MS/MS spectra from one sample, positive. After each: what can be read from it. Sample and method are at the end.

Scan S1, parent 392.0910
134.0471 (49, C7H6N2O+•), 136.0775 (95), 137.0833 (136, C8H11NO+•), 149.0718 (209), 152.0706 (79, C8H10NO2+), 154.0863 (79, C8H12NO2+), 180.0660 (138, C9H10NO3+), 195.0222 (78), 200.0380 (74, C8H10NO3S+), 269.1144 (41, C15H15N3O2+•), 284.1407 (241), 285.1418 (82), 294.0902 (45, C13H16N3O3S+ loss of C4H2O3), 295.0934 (100, C16H13N3O3+•), 310.1189 (204, C17H16N3O3+ loss of H2O3S), 348.1005 (260, C16H18N3O4S+ loss of CO2), 349.1031 (72), 392.0923 (999, precursor)
Interpretation: Likely formula C17H17N3O6S ([M+H]+, ion C17H18N3O6S+). Confidence 0.92. Retention time: 155 s.
Ranked candidates for C17H17N3O6S [M+H]+: COc1ccc2nc(S(=O)(=O)Cc3ncc(C(=O)O)c(OC)c3C)[nH]c2c1 (in silico): 0.07; COc1ccc2nc(S(=O)(=O)Cc3ncc(C)c(OC)c3C(=O)O)[nH]c2c1 (in silico): 0.04; something else: 0.89

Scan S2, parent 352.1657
120.0804 (683, C8H10N+ phenylalanine immonium), 121.0846 (56), 132.0806 (23), 144.0792 (26), 146.0608 (70), 159.0914 (50, C10H11N2+ tryptophan immonium), 170.0595 (30), 175.0859 (34, C10H11N2O+), 188.0703 (316, C11H10NO2+ (*C(Cc1c[nH]c2ccccc12)C(=O)O)), 189.0731 (51), 205.0975 (343, C11H13N2O2+ (*NC(Cc1c[nH]c2ccccc12)C(=O)O)), 206.1030 (36), 306.1624 (20), 352.1661 (999, precursor)
Interpretation: H-phe-trp-oh, C20H21N3O3, [M+H]+, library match (level 2). SMILES NC(Cc1ccccc1)C(=O)NC(Cc1c[nH]c2ccccc12)C(=O)O. Retention time: 156 s.

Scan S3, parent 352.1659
120.0803 (742, C8H10N+ phenylalanine immonium), 121.0856 (47), 132.0813 (17), 144.0814 (32), 146.0591 (96, C9H8NO+), 159.0931 (16), 175.0867 (41, C10H11N2O+), 188.0703 (373, C11H10NO2+ (*C(Cc1c[nH]c2ccccc12)C(=O)O)), 189.0750 (37), 205.0970 (536, C11H13N2O2+ (*NC(Cc1c[nH]c2ccccc12)C(=O)O)), 206.1011 (48), 223.1046 (18), 293.0889 (37), 306.1559 (26), 352.1660 (999, precursor)
Interpretation: H-phe-trp-oh, C20H21N3O3, [M+H]+, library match (level 2). SMILES NC(Cc1ccccc1)C(=O)NC(Cc1c[nH]c2ccccc12)C(=O)O. Retention time: 157 s.

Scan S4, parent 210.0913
167.0724 (61, C12H9N+•), 168.0769 (14), 178.0641 (8), 180.0801 (416, C13H10N+ loss of CH2O), 181.0848 (92), 182.0961 (226, C13H12N+ loss of CO), 183.1001 (36), 210.0914 (999, precursor)
Interpretation: Ion formula C14H12NO+; adduct and structure open. Confidence 1.00. Retention time: 160 s.

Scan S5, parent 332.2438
85.0286 (172, C4H5O2+), 144.1009 (64, C7H14NO2+), 167.0725 (49), 177.0832 (39), 180.0820 (64), 182.0984 (65), 183.0988 (53), 191.0676 (38), 193.1391 (38), 208.0753 (50), 210.0927 (358), 253.0963 (73), 255.1622 (74), 258.0565 (46), 260.0545 (47), 273.2181 (39), 289.0713 (46), 332.2430 (999)
Interpretation: Fragments are those of a acylcarnitine. Mass fits CAR 10:0;O, C17H33NO5, as [M+H]+. Retention time: 166 s.

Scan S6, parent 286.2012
81.0700 (10), 85.0280 (398, C4H5O2+), 97.0987 (18), 104.0649 (11), 111.0037 (10), 123.0842 (10), 126.1042 (13), 139.1102 (10), 143.1059 (18, C8H15O2+), 144.1020 (13), 156.9709 (12), 158.9234 (10), 158.9599 (13), 217.9318 (11), 218.0752 (12), 227.1267 (73, C12H19O4+ loss of C3H9N), 270.2495 (11), 286.2034 (999, precursor)
Interpretation: [M+H]+ of CAR 8:1, C15H27NO4 (rule-based lipid annotation). Retention time: 185 s.

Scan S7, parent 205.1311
178.1203 (144, C9H17NNaO+ loss of HCN), 179.1228 (17), 196.1305 (6), 205.1314 (999, precursor)
Interpretation: Ion formula C10H18N2NaO+; adduct and structure open. Confidence 0.94. Retention time: 186 s.

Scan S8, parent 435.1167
80.9476 (23), 157.0101 (57, C4H6NaO5+), 180.0784 (19, C11H11NNa+), 192.0840 (32), 243.1242 (18, C15H17NO2+•), 259.0822 (118), 260.0949 (24, C17H12N2O+•), 277.0939 (16, C15H14N2NaO2+), 301.0670 (40, C14H14NaO6+), 301.0965 (157, C19H13N2O2+), 302.0980 (54), 328.0687 (16), 331.1071 (56, C20H15N2O3+), 389.0449 (25), 399.0934 (38), 417.1075 (19), 432.1004 (22), 435.1162 (999, precursor)
Interpretation: Likely formula C21H20N2O7 ([M+Na]+, ion C21H20N2NaO7+). Class: Benzazepines. Another ion of the same compound would help confirm this. Confidence 0.92. Retention time: 197 s.

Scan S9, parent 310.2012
81.0686 (28), 85.0280 (502, C4H5O2+), 107.0851 (23, C8H11+), 121.1009 (64, C9H13+), 138.0538 (26, C7H8NO2+), 144.1023 (28, C7H14NO2+), 155.0849 (32, C12H11+), 156.0781 (25), 189.0154 (28), 200.8551 (33), 217.0079 (28), 225.0454 (28), 230.1488 (43), 237.0242 (24), 246.9567 (24), 251.1393 (48), 269.1321 (24), 310.2015 (999, precursor)
Interpretation: Ion formula C17H28NO4+; adduct and structure open. Class: Fatty Acyls. Confidence 0.98. Retention time: 207 s.

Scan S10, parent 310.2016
79.0529 (13), 81.0691 (18, C6H9+), 85.0281 (415, C4H5O2+), 86.0328 (41), 93.0702 (53, C7H9+), 101.0608 (12), 107.0487 (13), 111.0424 (13), 121.1025 (50), 144.1038 (54), 149.0953 (100, C10H13O+), 233.9058 (11), 250.0547 (11), 251.1267 (143, C14H19O4+ loss of C3H9N), 252.1284 (18), 267.1327 (15), 308.1652 (17), 310.2023 (999, precursor)
Interpretation: Ion formula C17H28NO4+; adduct and structure open. Class: Fatty Acyls. Confidence 1.00. Retention time: 222 s.

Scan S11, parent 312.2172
85.0275 (200, C4H5O2+), 86.0325 (8), 107.0813 (5), 109.1006 (21, C8H13+), 133.1016 (9, C10H13+), 144.1013 (9, C7H14NO2+), 151.1118 (14, C10H15O+), 218.0235 (5), 251.1609 (6), 253.1438 (40, C14H21O4+ loss of C3H9N), 254.1478 (12), 269.0096 (6), 279.2514 (6), 312.2174 (999, precursor)
Interpretation: acylcarnitine; CAR 10:2; C17H29NO4; [M+H]+. Retention time: 234 s.

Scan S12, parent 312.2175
81.0694 (16, C6H9+), 85.0276 (270, C4H5O2+), 107.0834 (17), 109.1005 (39, C8H13+), 121.1000 (17, C9H13+), 133.1017 (29, C10H13+), 139.0104 (13), 151.1104 (31), 160.9886 (14), 186.9855 (21), 253.1411 (82), 254.1463 (21), 262.1636 (16), 271.1793 (15), 276.1223 (18), 280.9991 (14), 309.9723 (22), 312.2171 (999, precursor)
Interpretation: Lipid: CAR 10:2 (C17H29NO4, [M+H]+). The chain is known only by its carbons and double bonds. Retention time: 235 s.

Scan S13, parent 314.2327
80.9488 (14), 85.0285 (182, C4H5O2+), 123.1170 (14, C9H15+), 136.0727 (21), 144.1031 (31), 153.1274 (21, C10H17O+), 161.0719 (18), 184.9943 (17), 214.8686 (13), 219.0189 (20), 227.1197 (24), 255.1120 (19), 255.1585 (60, C14H23O4+ loss of C3H9N), 288.1408 (14), 297.1332 (19), 300.1057 (13), 312.2508 (13), 314.2335 (999, precursor)
Interpretation: Fragments are those of a acylcarnitine. Mass fits CAR 10:1, C17H31NO4, as [M+H]+. Retention time: 262 s.

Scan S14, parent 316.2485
85.0278 (246, C4H5O2+), 86.0302 (5), 144.1024 (16, C7H14NO2+), 155.1447 (20), 257.1749 (62, C14H25O4+ loss of C3H9N), 258.1789 (8), 316.2488 (999, precursor)
Interpretation: Level 3: CAR 10:0 | C17H33NO4 | [M+H]+. Retention time: 294 s.

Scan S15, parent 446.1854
100.1119 (183, C6H14N+), 150.0647 (32), 167.0173 (308), 211.0881 (36), 223.0834 (34), 240.1095 (57, C9H14N5O3+), 256.1082 (36), 258.0724 (35), 286.0639 (274, C14H12N3O2S+), 287.0708 (60), 304.0787 (174, C19H14NOS+), 305.0786 (38), 321.1025 (999, C16H19NO4S+•), 322.1050 (144), 323.0941 (50), 347.0797 (267, C15H15N4O4S+ loss of C6H13N), 348.0822 (47), 349.0750 (30)
Interpretation: Likely formula C21H27N5O4S ([M+H]+, ion C21H28N5O4S+). Class: Benzene and substituted derivatives. Confidence 0.96. Retention time: 294 s.

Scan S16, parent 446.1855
97.0197 (37), 100.1123 (293, C6H14N+), 111.0564 (39), 167.0161 (270, C8H7O2S+), 184.0446 (43), 222.0982 (41, C9H12N5O2+), 286.0625 (107), 304.0840 (69), 321.1034 (999, C16H19NO4S+•), 322.0768 (51), 322.1095 (180), 323.1064 (52), 347.0810 (290, C15H15N4O4S+ loss of C6H13N), 389.1938 (38), 394.2986 (39), 398.1285 (43, C19H20N5O3S+ loss of C2H8O), 444.2241 (44), 446.1805 (46, precursor)
Interpretation: Likely formula C21H27N5O4S ([M+H]+, ion C21H28N5O4S+). Confidence 1.00. Retention time: 295 s.
Ranked candidates for C21H27N5O4S [M+H]+: Cc1cncc(C(=O)NCCc2ccc(S(=O)(=O)NC(=O)NC3CCCCC3)cc2)n1: 0.16; something else: 0.84

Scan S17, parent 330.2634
85.0277 (356, C4H5O2+), 95.0861 (36, C7H11+), 121.1011 (27, C9H13+), 137.0131 (20), 144.1024 (60, C7H14NO2+), 169.1547 (24), 212.0887 (20), 226.0841 (33), 227.1140 (21), 243.0589 (22), 253.0317 (22), 255.1163 (22), 271.1900 (65, C15H27O4+ loss of C3H9N), 274.0036 (24), 282.8875 (30), 328.1428 (25), 328.2291 (20), 330.2646 (999, precursor)
Interpretation: acylcarnitine; CAR 11:0; C18H35NO4; [M+H]+. Retention time: 315 s.

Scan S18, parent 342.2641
85.0283 (405, C4H5O2+), 99.0805 (35, C6H11O+), 100.0753 (22, C5H10NO+), 119.0862 (24, C9H11+), 123.1188 (20), 143.9531 (25), 148.9740 (21), 153.1251 (28), 163.1492 (27), 177.0004 (20), 258.0112 (27), 283.1947 (37), 284.1924 (22), 287.0163 (20), 307.0059 (21), 308.2620 (22), 323.2462 (25), 342.2641 (999, precursor)
Interpretation: Ion formula C19H36NO4+; adduct and structure open. Confidence 0.97. Retention time: 317 s.

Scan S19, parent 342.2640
81.0687 (5), 83.0845 (6), 85.0285 (261, C4H5O2+), 86.0334 (8), 144.1009 (10), 157.0483 (6), 163.1492 (19), 181.1520 (13), 182.1616 (6), 240.2337 (16), 283.1909 (72, C16H27O4+ loss of C3H9N), 284.1892 (9), 342.2642 (999, precursor)
Interpretation: CAR 12:1, C19H35NO4, [M+H]+; acylcarnitine by its class-specific fragments. Retention time: 319 s.

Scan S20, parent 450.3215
76.0388 (39), 135.1155 (26), 147.1146 (27), 158.0812 (47, C7H12NO3+ (*C(C)CCC(=O)NCC(=O)O)), 161.1322 (34, C12H17+), 175.1494 (27), 177.1269 (28, C12H17O+), 201.1635 (53, C15H21+), 215.1785 (38, C16H23+), 321.2571 (59, C24H33+), 339.2676 (124, C24H35O+), 340.2691 (38), 414.3008 (999, C26H40NO3+ loss of 2 H2O), 415.3048 (334), 416.3076 (46), 432.3115 (365, C26H42NO4+ loss of H2O), 433.3141 (125), 450.3180 (29, precursor)
Interpretation: Putatively Glycoursodeoxycholic acid (C26H43NO5, [M+H]+): C(CC(=O)NCC(=O)O)C(C)C1CCC2C3C(O)CC4CC(O)CCC4(C)C3CCC12C. Retention time: 332 s.

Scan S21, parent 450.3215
76.0386 (29), 131.0860 (30), 149.1312 (35), 158.0813 (62, C7H12NO3+ (*C(C)CCC(=O)NCC(=O)O)), 177.1274 (36, C12H17O+), 201.1637 (87, C15H21+), 215.1801 (38), 225.1644 (29, C17H21+), 238.1453 (37), 278.1730 (29), 321.2594 (103), 339.2701 (101), 340.2662 (39), 414.3007 (999, C26H40NO3+ loss of 2 H2O), 415.3034 (296), 416.3056 (41), 432.3102 (485, C26H42NO4+ loss of H2O), 433.3187 (155, C26H43NO4+•)
Interpretation: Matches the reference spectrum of Glycoursodeoxycholic acid. Formula C26H43NO5, ion [M+H]+, structure C12(C)CCC(O)CC1CC(O)C1C2CCC2(C)C(C(C)CCC(=O)NCC(=O)O)CCC12. Retention time: 334 s.

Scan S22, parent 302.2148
81.0690 (185, C6H9+), 95.0853 (269, C7H11+), 109.1001 (174, C8H13+), 123.1158 (103, C9H15+), 133.1025 (112), 137.0954 (64, C9H13O+), 151.1121 (78, C10H15O+), 163.1482 (64, C12H19+), 165.1634 (996, C12H21+), 166.1639 (76), 189.1640 (466, C14H21+), 207.1743 (411, C14H23O+ loss of C2H9NOS), 208.1782 (87), 225.1875 (173), 226.1895 (65), 285.1890 (999, C16H29O2S+ loss of NH3), 286.1912 (192), 302.2155 (514, precursor)
Interpretation: Ion formula C16H32NO2S+; adduct and structure open. Class: Fatty Acyls. Confidence 0.97. Retention time: 336 s.

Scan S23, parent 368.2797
81.0690 (14, C6H9+), 83.0851 (28, C6H11+), 85.0280 (198, C4H5O2+), 86.0290 (21), 119.0175 (11), 121.0598 (11), 123.1187 (10), 144.1017 (24, C7H14NO2+), 151.1099 (15), 163.1463 (26), 166.1301 (11), 189.1666 (31), 243.2137 (13), 267.1583 (12, C15H23O4+), 269.0081 (14), 309.2158 (18), 310.2163 (12), 368.2797 (999, precursor)
Interpretation: Ion formula C21H38NO4+; adduct and structure open. Class: Fatty Acyls. Confidence 0.96. Retention time: 346 s.

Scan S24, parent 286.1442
112.0759 (39, C6H10NO+ (*C(=O)N1CCCCC1)), 115.0528 (144), 116.0581 (21), 135.0438 (193, C8H7O2+), 136.0498 (24), 143.0494 (142, C10H7O+), 151.0936 (26), 159.0466 (18), 171.0450 (106), 173.0570 (58), 200.9855 (20), 201.0541 (840, C12H9O3+ (*C(=O)C=CC=Cc1ccc2c(c1)OCO2)), 202.0550 (50), 286.1441 (999, precursor)
Interpretation: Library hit: Piperine; C17H19NO3; [M+H]+; O=C(C=CC=Cc1ccc2c(c1)OCO2)N1CCCCC1. (Alkaloids and derivatives). Retention time: 348 s.

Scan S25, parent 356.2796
79.9541 (25), 85.0288 (373, C4H5O2+), 97.1010 (24, C7H13+), 102.0517 (22), 122.1026 (24), 144.1008 (57, C7H14NO2+), 164.9843 (23), 169.0690 (23), 177.0271 (31), 177.1688 (44), 231.1317 (35), 232.9777 (35), 239.1991 (27), 259.2147 (22), 297.2049 (91, C17H29O4+ loss of C3H9N), 298.1049 (24), 308.8885 (31), 356.2789 (999, precursor)
Interpretation: acylcarnitine; CAR 13:1; C20H37NO4; [M+H]+. Retention time: 349 s.

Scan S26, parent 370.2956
85.0285 (345, C4H5O2+), 86.0316 (17), 97.1024 (10), 109.0982 (8), 111.0821 (7), 119.0843 (7), 121.1021 (8), 144.1024 (36, C7H14NO2+), 191.1840 (11), 209.1937 (7), 311.2194 (34), 312.2225 (10), 368.2764 (12), 370.2968 (999, precursor)
Interpretation: CAR 14:1, C21H39NO4, [M+H]+; acylcarnitine by its class-specific fragments. Retention time: 372 s.

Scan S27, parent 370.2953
85.0277 (307, C4H5O2+), 86.0319 (64), 109.0996 (23), 111.0793 (44, C7H11O+), 122.1070 (22), 135.1160 (38, C10H15+), 144.1032 (29), 191.1821 (48), 245.0906 (30), 277.2214 (32), 291.0813 (24), 299.1206 (31), 311.2291 (28), 312.2365 (22), 313.2318 (21), 322.1266 (21), 355.2157 (24), 370.2956 (999, precursor)
Interpretation: Ion formula C21H40NO4+; adduct and structure open. Confidence 0.99. Retention time: 374 s.

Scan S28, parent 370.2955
85.0281 (188, C4H5O2+), 86.0308 (10), 121.0999 (7), 135.1174 (6), 144.1018 (15, C7H14NO2+), 157.0498 (6), 191.1806 (13), 209.1900 (12, C14H25O+), 311.2205 (34, C18H31O4+ loss of C3H9N), 312.2297 (10), 370.2954 (999, precursor)
Interpretation: acylcarnitine; CAR 14:1; C21H39NO4; [M+H]+. The chain is known only by its carbons and double bonds. Retention time: 379 s.

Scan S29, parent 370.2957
85.0285 (164, C4H5O2+), 97.1015 (7, C7H13+), 109.1004 (14, C8H13+), 121.1034 (15), 144.1026 (13, C7H14NO2+), 165.0532 (9), 191.1782 (10, C14H23+), 209.1930 (10), 227.1268 (7, C12H19O4+), 239.0927 (6), 240.0886 (7), 241.1431 (8, C13H21O4+), 255.1545 (6), 281.2487 (7), 311.2223 (36, C18H31O4+ loss of C3H9N), 312.2247 (9), 368.1801 (10), 370.2965 (999, precursor)
Interpretation: acylcarnitine; CAR 14:1; C21H39NO4; [M+H]+. Retention time: 380 s.

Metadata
Organism or sample type: Homo sapiens
MS platform: maXis 4G
Preparation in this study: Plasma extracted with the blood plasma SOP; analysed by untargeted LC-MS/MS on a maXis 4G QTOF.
Clinical group: liver cirrhosis
Material: blood plasma
Study: Nobel twin study blood plasma
Tags: blood, serum, twins, NAFLD, Cirrhosis
